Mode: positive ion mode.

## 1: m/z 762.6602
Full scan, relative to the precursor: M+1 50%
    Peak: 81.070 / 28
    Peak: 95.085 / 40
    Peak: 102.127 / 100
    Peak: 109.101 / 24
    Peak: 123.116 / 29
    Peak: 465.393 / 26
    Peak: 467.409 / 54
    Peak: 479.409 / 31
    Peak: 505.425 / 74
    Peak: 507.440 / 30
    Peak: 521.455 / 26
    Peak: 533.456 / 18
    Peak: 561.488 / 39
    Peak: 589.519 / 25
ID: Ion formula C47H88NO6+; adduct and structure open. Likely class: Glycerolipids. RT 19.8 min. Collision energy 30.
Peaks: 589.519 = C38H69O4+; 561.488 = C36H65O4+; 533.456 = C34H61O4+; 521.455 = C33H61O4+; 507.440 = C32H59O4+; 505.425 = C32H57O4+; 479.409 = C30H55O4+; 467.409 = C29H55O4+; 465.393 = C29H53O4+; 123.116 = C9H15+; 109.101 = C8H13+; 95.085 = C7H11+; 81.070 = C6H9+

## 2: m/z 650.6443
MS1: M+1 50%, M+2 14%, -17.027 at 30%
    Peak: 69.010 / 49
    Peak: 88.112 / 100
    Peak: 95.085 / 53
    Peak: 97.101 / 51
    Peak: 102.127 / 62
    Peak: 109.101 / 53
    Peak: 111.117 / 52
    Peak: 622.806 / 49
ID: Ion formula probably C42H84NO3+. RT 19.9 min. Collision energy 30.
Peaks: 111.117 = C8H15+; 109.101 = C8H13+; 102.127 = C6H16N+; 97.101 = C7H13+; 95.085 = C7H11+; 88.112 = C5H14N+

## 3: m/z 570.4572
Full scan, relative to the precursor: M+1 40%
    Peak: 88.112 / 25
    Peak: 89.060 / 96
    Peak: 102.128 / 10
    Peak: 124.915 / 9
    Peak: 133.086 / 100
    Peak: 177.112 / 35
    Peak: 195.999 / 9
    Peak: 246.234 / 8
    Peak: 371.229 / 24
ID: Ion formula C29H64NO9+; adduct and structure open. RT 19.9 min. Collision energy 30.
Peaks: 177.112 = C8H17O4+; 133.086 = C6H13O3+; 89.060 = C4H9O2+

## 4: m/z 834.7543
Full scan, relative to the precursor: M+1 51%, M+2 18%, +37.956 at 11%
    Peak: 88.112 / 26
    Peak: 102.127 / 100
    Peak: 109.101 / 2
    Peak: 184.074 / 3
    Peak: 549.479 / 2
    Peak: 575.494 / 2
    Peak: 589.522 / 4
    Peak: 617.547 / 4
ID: Ion formula C52H100NO6+; adduct and structure open. RT 19.9 min. Collision energy 30.

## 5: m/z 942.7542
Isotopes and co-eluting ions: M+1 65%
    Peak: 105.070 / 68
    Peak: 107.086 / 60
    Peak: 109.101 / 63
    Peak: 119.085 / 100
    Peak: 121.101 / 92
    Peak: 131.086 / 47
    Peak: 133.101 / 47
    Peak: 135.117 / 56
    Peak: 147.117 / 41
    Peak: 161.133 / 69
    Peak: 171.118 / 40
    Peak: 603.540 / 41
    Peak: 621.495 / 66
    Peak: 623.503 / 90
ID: Ion formula C61H100NO6+; adduct and structure open. RT 19.9 min. Collision energy 30.
Peaks: 623.503 = C41H67O4+; 621.495 = C37H67NO6+•; 161.133 = C12H17+; 147.117 = C11H15+; 135.117 = C10H15+; 133.101 = C10H13+; 131.086 = C10H11+; 121.101 = C9H13+; 119.085 = C9H11+; 109.101 = C8H13+; 107.086 = C8H11+; 105.070 = C8H9+

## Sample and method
Organism: Caenorhabditis elegans
Instrument: Thermo Orbitrap ID-X Tribrid
Time: day 1 adult
Material: whole worms (day 1 adults)
Genotype: wild type
Medium: NGM plates with OP50, 51 mM NaCl
Method: positive mode lipidomics, C18
Sample metadata: sample source: C.Elegans tissue
Project: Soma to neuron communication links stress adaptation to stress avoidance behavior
